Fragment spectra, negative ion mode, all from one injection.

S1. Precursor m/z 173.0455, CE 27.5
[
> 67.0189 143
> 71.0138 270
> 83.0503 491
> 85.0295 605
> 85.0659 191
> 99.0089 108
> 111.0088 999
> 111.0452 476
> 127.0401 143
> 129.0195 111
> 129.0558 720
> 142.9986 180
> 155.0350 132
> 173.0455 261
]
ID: Composition C7H9O5-; not identified further.
Fragment ions: 173.0455 C7H9O5- (precursor); 155.0350 C7H7O4-; 142.9986 C5H3O5-; 129.0558 C6H9O3-; 129.0195 C5H5O4-; 127.0401 C6H7O3-; 111.0452 C6H7O2-; 111.0088 C5H3O3-; 99.0089 C4H3O3-; 85.0659 C5H9O-; 85.0295 C4H5O2-; 83.0503 C5H7O-; 71.0138 C3H3O2-; 67.0189 C4H3O-

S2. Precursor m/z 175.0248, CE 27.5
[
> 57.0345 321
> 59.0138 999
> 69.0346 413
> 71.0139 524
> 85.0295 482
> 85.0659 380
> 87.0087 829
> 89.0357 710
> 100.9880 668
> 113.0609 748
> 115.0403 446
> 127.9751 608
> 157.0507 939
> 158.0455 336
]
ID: Composition C6H7O6-; not identified further.
Fragment ions: 127.9751 C4O5-•; 100.9880 C3HO4-; 87.0087 C3H3O3-; 85.0295 C4H5O2-; 71.0139 C3H3O2-; 69.0346 C4H5O-; 59.0138 C2H3O2-; 57.0345 C3H5O-

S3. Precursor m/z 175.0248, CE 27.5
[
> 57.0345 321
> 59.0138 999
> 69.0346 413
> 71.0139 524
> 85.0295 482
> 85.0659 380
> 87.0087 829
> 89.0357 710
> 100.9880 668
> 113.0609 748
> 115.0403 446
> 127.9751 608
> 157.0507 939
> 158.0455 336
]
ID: Composition C6H7O6-; not identified further.
Fragment ions: 127.9751 C4O5-•; 100.9880 C3HO4-; 87.0087 C3H3O3-; 85.0295 C4H5O2-; 71.0139 C3H3O2-; 69.0346 C4H5O-; 59.0138 C2H3O2-; 57.0345 C3H5O-

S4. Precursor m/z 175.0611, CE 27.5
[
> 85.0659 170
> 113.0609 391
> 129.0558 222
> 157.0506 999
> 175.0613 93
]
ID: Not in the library, but it fragments like 3-Hydroxyglutaric acid (O=C(O)CC(O)CC(=O)O) offset by +28.0313 = +C2H4. Ion C7H11O5-, neutral C7H12O5.
Fragment ions: 175.0613 C7H11O5- (precursor); 157.0506 C7H9O4-; 129.0558 C6H9O3-; 113.0609 C6H9O2-; 85.0659 C5H9O-

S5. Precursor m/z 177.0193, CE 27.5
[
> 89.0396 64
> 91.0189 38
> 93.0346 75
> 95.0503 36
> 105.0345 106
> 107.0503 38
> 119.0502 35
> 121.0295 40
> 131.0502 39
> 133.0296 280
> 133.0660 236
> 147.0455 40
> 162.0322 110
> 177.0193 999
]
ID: Ion C9H5O4-, likely [M-H]- of C9H6O4; structure open.
Fragment ions: 177.0193 C9H5O4- (precursor); 133.0296 C8H5O2-; 121.0295 C7H5O2-; 105.0345 C7H5O-; 93.0346 C6H5O-; 89.0396 C7H5-

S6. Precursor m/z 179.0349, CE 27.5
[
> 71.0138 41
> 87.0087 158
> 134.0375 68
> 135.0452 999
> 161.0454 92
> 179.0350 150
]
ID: Composition C9H7O4-; not identified further. Likely class: Cinnamic acids and derivatives.
Fragment ions: 179.0350 C9H7O4- (precursor); 135.0452 C8H7O2-; 87.0087 C3H3O3-; 71.0138 C3H3O2-

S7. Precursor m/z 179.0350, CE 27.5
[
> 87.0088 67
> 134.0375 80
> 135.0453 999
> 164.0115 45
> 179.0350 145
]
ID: Composition C9H7O4-; not identified further.
Fragment ions: 179.0350 C9H7O4- (precursor); 135.0453 C8H7O2-; 87.0088 C3H3O3-

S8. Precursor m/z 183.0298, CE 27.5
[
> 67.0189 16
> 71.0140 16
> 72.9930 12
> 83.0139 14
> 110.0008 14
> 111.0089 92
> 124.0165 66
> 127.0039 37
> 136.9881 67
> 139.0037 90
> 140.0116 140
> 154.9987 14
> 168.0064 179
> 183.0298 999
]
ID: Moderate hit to Methylgallate, O=C(OC)c1cc(O)c(O)c(O)c1; C8H8O5 as [M-H]-. The formula is firmer than the structure.
Fragment ions: 183.0298 C8H7O5- (precursor); 168.0064 C7H4O5-•; 140.0116 C6H4O4-•; 127.0039 C5H3O4-; 124.0165 C6H4O3-•; 111.0089 C5H3O3-

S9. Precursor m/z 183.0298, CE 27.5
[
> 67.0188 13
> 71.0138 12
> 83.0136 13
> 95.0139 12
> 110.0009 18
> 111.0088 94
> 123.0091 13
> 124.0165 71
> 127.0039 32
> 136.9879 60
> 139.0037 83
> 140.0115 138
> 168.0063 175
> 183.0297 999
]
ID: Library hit: Methylgallate; C8H8O5; [M-H]-; COC(=O)c1cc(O)c(O)c(O)c1. Class: Benzenoids > Benzene and substituted derivatives.
Fragment ions: 183.0297 C8H7O5- (precursor); 168.0063 C7H4O5-•; 140.0115 C6H4O4-•; 127.0039 C5H3O4-; 124.0165 C6H4O3-•; 111.0088 C5H3O3-

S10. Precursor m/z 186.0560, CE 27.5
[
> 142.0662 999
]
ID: Ion C11H8NO2-, likely [M-H]- of C11H9NO2; structure open. Likely class: Indoles and derivatives.
Structure candidates for C11H9NO2 [M-H]-, most likely first: 0.41 Indoleacrylic acid, O=C(O)C=Cc1c[nH]c2ccccc12; 0.04 1-methyl-1,4-dihydrofuro[3,4-b]indol-3-one, CC1OC(=O)c2[nH]c3ccccc3c21; 0.55 none of these
Fragment ions: 142.0662 C10H8N-

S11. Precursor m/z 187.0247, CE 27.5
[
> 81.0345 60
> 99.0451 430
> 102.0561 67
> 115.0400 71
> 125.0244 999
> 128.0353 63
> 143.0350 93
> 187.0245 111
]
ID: Level 3: related to the [M-H-H2O]- ion of Citric acid, O=C(O)CC(O)(CC(=O)O)C(=O)O, with +CH2 (+14.0157 Da). That gives C7H7O6-. Probably one more CH2 (methylated form or homolog); the site is not known. The scaffold is a hypothesis.
Fragment ions: 187.0245 C7H7O6- (precursor); 143.0350 C6H7O4-; 125.0244 C6H5O3-; 115.0400 C5H7O3-; 99.0451 C5H7O2-; 81.0345 C5H5O-

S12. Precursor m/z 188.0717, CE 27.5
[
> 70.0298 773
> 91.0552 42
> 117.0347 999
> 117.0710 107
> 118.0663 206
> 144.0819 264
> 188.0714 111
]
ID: Composition C11H10NO2-; not identified further.
Fragment ions: 188.0714 C11H10NO2- (precursor); 144.0819 C10H10N-; 118.0663 C8H8N-; 117.0710 C9H9-; 117.0347 C8H5O-; 91.0552 C7H7-; 70.0298 C3H4NO-

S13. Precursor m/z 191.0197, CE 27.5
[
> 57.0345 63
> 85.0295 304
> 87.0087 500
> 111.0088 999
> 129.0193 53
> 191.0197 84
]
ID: Citric acid, C6H8O7, [M-H]-, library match (level 2). SMILES OC(CC(=O)O)(CC(=O)O)C(=O)O Regioisomers cannot be ruled out by MS2. Class: Organic acids and derivatives / Carboxylic acids and derivatives.
Fragment ions: 191.0197 C6H7O7- (precursor); 129.0193 C5H5O4-; 111.0088 C5H3O3-; 87.0087 C3H3O3-; 85.0295 C4H5O2-; 57.0345 C3H5O-

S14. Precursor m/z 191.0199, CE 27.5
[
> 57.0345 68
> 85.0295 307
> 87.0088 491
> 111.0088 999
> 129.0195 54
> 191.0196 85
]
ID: Putatively Citric acid (C6H8O7, [M-H]-): O=C(O)CC(O)(CC(=O)O)C(=O)O Regioisomers cannot be ruled out by MS2.
Fragment ions: 191.0196 C6H7O7- (precursor); 129.0195 C5H5O4-; 111.0088 C5H3O3-; 87.0088 C3H3O3-; 85.0295 C4H5O2-; 57.0345 C3H5O-

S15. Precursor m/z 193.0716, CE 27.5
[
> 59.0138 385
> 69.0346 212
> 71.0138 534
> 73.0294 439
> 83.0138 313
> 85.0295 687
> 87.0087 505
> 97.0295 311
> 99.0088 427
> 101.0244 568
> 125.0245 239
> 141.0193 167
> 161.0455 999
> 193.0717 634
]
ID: C7H14O6, [M-H]-: Quebrachitol or an isomer (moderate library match). COC1C(O)C(O)C(O)C(O)C1O. Compound class: Organic oxygen compounds / Organooxygen compounds.
Fragment ions: 193.0717 C7H13O6- (precursor); 161.0455 C6H9O5-; 141.0193 C6H5O4-; 125.0245 C6H5O3-; 101.0244 C4H5O3-; 99.0088 C4H3O3-; 97.0295 C5H5O2-; 87.0087 C3H3O3-; 85.0295 C4H5O2-; 83.0138 C4H3O2-; 73.0294 C3H5O2-; 71.0138 C3H3O2-; 69.0346 C4H5O-; 59.0138 C2H3O2-

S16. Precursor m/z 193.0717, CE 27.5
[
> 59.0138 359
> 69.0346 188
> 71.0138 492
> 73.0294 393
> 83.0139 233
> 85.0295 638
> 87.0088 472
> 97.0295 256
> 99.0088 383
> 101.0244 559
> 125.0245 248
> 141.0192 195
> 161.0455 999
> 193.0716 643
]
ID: C7H14O6, [M-H]-: Quebrachitol or an isomer (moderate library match). COC1C(O)C(O)C(O)C(O)C1O.
Fragment ions: 193.0716 C7H13O6- (precursor); 161.0455 C6H9O5-; 141.0192 C6H5O4-; 125.0245 C6H5O3-; 101.0244 C4H5O3-; 99.0088 C4H3O3-; 97.0295 C5H5O2-; 87.0088 C3H3O3-; 85.0295 C4H5O2-; 83.0139 C4H3O2-; 73.0294 C3H5O2-; 71.0138 C3H3O2-; 69.0346 C4H5O-; 59.0138 C2H3O2-

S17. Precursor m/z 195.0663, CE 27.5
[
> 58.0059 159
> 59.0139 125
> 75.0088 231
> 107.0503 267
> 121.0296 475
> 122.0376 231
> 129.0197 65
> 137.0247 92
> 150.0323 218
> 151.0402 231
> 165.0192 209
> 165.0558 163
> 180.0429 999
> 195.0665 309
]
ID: Composition C10H11O4-; not identified further. Likely class: Phenols.
Fragment ions: 195.0665 C10H11O4- (precursor); 180.0429 C9H8O4-•; 165.0558 C9H9O3-; 165.0192 C8H5O4-; 151.0402 C8H7O3-; 150.0323 C8H6O3-•; 137.0247 C7H5O3-; 129.0197 C5H5O4-; 122.0376 C7H6O2-•; 121.0296 C7H5O2-; 107.0503 C7H7O-; 75.0088 C2H3O3-; 59.0139 C2H3O2-

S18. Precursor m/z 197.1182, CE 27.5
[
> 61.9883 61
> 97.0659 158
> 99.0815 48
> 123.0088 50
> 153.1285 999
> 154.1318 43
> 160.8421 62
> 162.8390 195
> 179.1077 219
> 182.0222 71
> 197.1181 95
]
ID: Composition C11H17O3-; not identified further.
Fragment ions: 197.1181 C11H17O3- (precursor); 179.1077 C11H15O2-; 153.1285 C10H17O-; 99.0815 C6H11O-; 97.0659 C6H9O-

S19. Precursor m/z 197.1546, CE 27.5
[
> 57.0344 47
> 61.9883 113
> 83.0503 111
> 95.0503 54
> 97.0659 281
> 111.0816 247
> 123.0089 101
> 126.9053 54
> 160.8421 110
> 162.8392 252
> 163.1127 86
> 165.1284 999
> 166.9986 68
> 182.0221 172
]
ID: Composition C12H21O2-; not identified further.
Fragment ions: 165.1284 C11H17O-; 163.1127 C11H15O-; 111.0816 C7H11O-; 97.0659 C6H9O-; 95.0503 C6H7O-; 83.0503 C5H7O-; 57.0344 C3H5O-

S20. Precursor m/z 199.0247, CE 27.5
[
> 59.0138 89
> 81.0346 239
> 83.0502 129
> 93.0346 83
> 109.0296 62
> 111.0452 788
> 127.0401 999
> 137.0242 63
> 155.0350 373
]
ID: Ion C8H7O6-, likely [M-H]- of C8H8O6; structure open.
Fragment ions: 155.0350 C7H7O4-; 137.0242 C7H5O3-; 127.0401 C6H7O3-; 111.0452 C6H7O2-; 109.0296 C6H5O2-; 93.0346 C6H5O-; 83.0502 C5H7O-; 81.0346 C5H5O-; 59.0138 C2H3O2-

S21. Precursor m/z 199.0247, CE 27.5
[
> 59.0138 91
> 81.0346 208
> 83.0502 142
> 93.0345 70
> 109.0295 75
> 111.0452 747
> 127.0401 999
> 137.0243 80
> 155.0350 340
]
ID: Ion C8H7O6-, likely [M-H]- of C8H8O6; structure open.
Fragment ions: 155.0350 C7H7O4-; 137.0243 C7H5O3-; 127.0401 C6H7O3-; 111.0452 C6H7O2-; 109.0295 C6H5O2-; 93.0345 C6H5O-; 83.0502 C5H7O-; 81.0346 C5H5O-; 59.0138 C2H3O2-

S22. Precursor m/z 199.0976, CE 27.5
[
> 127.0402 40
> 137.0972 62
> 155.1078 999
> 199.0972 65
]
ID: Ion C10H15O4-, likely [M-H]- of C10H16O4; structure open.
Structure candidates for C10H16O4 [M-H]-, most likely first: 0.11 2,7-dimethyloct-4-enedioic acid, CC(CC=CCC(C)C(=O)O)C(=O)O; 0.07 2,6R-Dimethyl-2E-octen-1,8-dioic acid, CC(=CCCC(C)CC(=O)O)C(=O)O; 0.82 none of these
Fragment ions: 199.0972 C10H15O4- (precursor); 155.1078 C9H15O2-; 137.0972 C9H13O-; 127.0402 C6H7O3-

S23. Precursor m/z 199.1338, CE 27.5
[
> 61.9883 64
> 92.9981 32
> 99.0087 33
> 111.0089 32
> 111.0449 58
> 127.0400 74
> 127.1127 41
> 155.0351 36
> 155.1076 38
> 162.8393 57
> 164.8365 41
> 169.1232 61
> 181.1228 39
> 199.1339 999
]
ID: Composition C11H19O3-; not identified further.
Fragment ions: 199.1339 C11H19O3- (precursor); 181.1228 C11H17O2-; 169.1232 C10H17O2-; 155.1076 C9H15O2-; 127.1127 C8H15O-; 127.0400 C6H7O3-; 111.0449 C6H7O2-; 99.0087 C4H3O3-

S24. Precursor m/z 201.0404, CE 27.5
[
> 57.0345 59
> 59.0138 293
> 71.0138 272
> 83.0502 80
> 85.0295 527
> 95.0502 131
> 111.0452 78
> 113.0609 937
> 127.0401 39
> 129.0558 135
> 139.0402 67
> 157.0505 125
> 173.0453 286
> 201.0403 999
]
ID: Ion C8H9O6-, likely [M-H]- of C8H10O6; structure open.
Fragment ions: 201.0403 C8H9O6- (precursor); 173.0453 C7H9O5-; 157.0505 C7H9O4-; 139.0402 C7H7O3-; 129.0558 C6H9O3-; 127.0401 C6H7O3-; 113.0609 C6H9O2-; 111.0452 C6H7O2-; 95.0502 C6H7O-; 85.0295 C4H5O2-; 83.0502 C5H7O-; 71.0138 C3H3O2-; 59.0138 C2H3O2-; 57.0345 C3H5O-

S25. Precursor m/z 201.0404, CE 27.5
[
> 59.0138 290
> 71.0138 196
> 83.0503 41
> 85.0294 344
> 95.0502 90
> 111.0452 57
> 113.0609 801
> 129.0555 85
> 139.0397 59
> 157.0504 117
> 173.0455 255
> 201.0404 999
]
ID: Ion C8H9O6-, likely [M-H]- of C8H10O6; structure open.
Fragment ions: 201.0404 C8H9O6- (precursor); 173.0455 C7H9O5-; 157.0504 C7H9O4-; 139.0397 C7H7O3-; 129.0555 C6H9O3-; 113.0609 C6H9O2-; 111.0452 C6H7O2-; 95.0502 C6H7O-; 85.0294 C4H5O2-; 83.0503 C5H7O-; 71.0138 C3H3O2-; 59.0138 C2H3O2-

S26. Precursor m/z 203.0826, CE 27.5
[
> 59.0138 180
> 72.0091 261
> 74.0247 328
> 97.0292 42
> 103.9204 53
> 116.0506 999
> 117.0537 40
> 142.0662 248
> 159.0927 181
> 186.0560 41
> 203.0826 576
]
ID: Level 2: Tryptophan | C11H12N2O2 | [M-H]- | C(c1c[nH]c2ccccc12)C(N)C(=O)O.
Fragment ions: 203.0826 C11H11N2O2- (precursor); 186.0560 C11H8NO2-; 159.0927 C10H11N2-; 142.0662 C10H8N-; 116.0506 C8H6N-; 74.0247 C2H4NO2- glycinate; 72.0091 C2H2NO2-

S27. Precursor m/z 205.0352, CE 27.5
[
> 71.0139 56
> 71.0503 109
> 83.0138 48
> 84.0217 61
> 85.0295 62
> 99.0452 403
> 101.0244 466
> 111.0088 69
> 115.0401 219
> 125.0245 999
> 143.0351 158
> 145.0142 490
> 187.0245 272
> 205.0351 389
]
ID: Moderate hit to 2-methylcitrate, CC(C(=O)O)C(O)(CC(=O)O)C(=O)O; C7H10O7 as [M-H]-. The formula is firmer than the structure.
Fragment ions: 205.0351 C7H9O7- (precursor); 187.0245 C7H7O6-; 143.0351 C6H7O4-; 125.0245 C6H5O3-; 101.0244 C4H5O3-; 99.0452 C5H7O2-; 71.0503 C4H7O-

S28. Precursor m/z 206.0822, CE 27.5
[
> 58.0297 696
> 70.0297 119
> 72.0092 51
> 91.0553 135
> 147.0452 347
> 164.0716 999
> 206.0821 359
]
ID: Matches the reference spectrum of N-acetylphenylalanine. Formula C11H13NO3, ion [M-H]-, structure CC(=O)NC(Cc1ccccc1)C(=O)O. Belongs to Organic acids and derivatives > Carboxylic acids and derivatives.
Fragment ions: 206.0821 C11H12NO3- (precursor); 164.0716 C9H10NO2-; 147.0452 C9H7O2-; 91.0553 C7H7-; 72.0092 C2H2NO2-; 70.0297 C3H4NO-; 58.0297 C2H4NO-

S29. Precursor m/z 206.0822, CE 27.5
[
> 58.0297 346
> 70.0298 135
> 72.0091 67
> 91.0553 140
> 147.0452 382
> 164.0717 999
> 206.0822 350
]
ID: [M-H]- of N-acetylphenylalanine (C11H13NO3); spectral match. CC(=O)NC(Cc1ccccc1)C(=O)O Isomers are not excluded. (Carboxylic acids and derivatives).
Fragment ions: 206.0822 C11H12NO3- (precursor); 164.0717 C9H10NO2-; 147.0452 C9H7O2-; 91.0553 C7H7-; 72.0091 C2H2NO2-; 70.0298 C3H4NO-; 58.0297 C2H4NO-

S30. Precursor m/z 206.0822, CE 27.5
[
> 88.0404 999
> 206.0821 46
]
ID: Ion C11H12NO3-, likely [M-H]- of C11H13NO3; structure open.
Structure candidates for C11H13NO3 [M-H]-, most likely first: 0.08 phenylacetyl-beta-alanine, O=C(O)CCNC(=O)Cc1ccccc1; 0.04 phenylacetylalanine, CC(NC(=O)Cc1ccccc1)C(=O)O; 0.88 none of these
Fragment ions: 206.0821 C11H12NO3- (precursor); 88.0404 C3H6NO2-

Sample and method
Organism listed for the study: Saraca dives
Acquired on: Q Exactive
Project: Reference metabolome of Saraca dives, several tissues, redundant spectra removed
